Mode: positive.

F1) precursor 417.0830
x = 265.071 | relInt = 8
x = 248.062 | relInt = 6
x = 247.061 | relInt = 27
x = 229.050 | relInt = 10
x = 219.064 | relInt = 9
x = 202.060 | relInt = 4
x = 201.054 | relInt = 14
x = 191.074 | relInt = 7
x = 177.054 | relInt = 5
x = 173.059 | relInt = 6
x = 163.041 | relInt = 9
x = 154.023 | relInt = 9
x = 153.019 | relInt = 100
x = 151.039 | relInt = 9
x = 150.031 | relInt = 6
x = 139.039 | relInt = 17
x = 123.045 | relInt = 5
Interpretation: Ion formula C20H17O10+; adduct and structure open. (p = 0.99). Observed at 3.6 min.

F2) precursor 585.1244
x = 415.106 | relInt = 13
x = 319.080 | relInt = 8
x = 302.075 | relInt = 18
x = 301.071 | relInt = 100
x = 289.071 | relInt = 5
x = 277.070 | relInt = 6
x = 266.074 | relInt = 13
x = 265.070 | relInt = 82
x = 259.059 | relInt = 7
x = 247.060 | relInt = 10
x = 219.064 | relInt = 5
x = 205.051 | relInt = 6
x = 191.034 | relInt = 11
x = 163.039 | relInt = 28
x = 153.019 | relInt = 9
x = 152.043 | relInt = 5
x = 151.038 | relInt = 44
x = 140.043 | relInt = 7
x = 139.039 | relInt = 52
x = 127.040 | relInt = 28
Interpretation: Likely formula C28H24O14 ([M+H]+, ion C28H25O14+). (p = 0.97). Observed at 3.6 min.

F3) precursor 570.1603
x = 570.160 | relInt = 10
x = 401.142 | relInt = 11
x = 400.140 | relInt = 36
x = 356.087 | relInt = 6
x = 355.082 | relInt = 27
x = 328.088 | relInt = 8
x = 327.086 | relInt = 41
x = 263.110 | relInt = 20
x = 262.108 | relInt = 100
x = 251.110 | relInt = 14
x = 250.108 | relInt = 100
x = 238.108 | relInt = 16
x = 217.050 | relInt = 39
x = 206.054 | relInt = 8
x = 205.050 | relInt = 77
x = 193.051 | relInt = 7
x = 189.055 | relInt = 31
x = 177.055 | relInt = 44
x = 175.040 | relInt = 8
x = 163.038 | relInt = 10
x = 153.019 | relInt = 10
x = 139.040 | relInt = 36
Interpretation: Level 2: Purines V-VIII gallate | C28H27NO12 | [M+H]+ | CCN1C(=O)CCC1c1c(O)cc(O)c2c1OC(c1cc(O)c(O)c(O)c1)C(OC(=O)c1cc(O)c(O)c(O)c1)C2. Observed at 3.8 min.

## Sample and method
Source given for the study: food metagenome
MS platform: maXis
Extract: ethanol-water (19:1)
Material: Tea_oolong
Setting: solid material, frozen
Food category: food_source_plant
Method: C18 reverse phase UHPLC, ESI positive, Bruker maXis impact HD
Dataset: GFOP - Food - Beverage - Data set 1
Tags: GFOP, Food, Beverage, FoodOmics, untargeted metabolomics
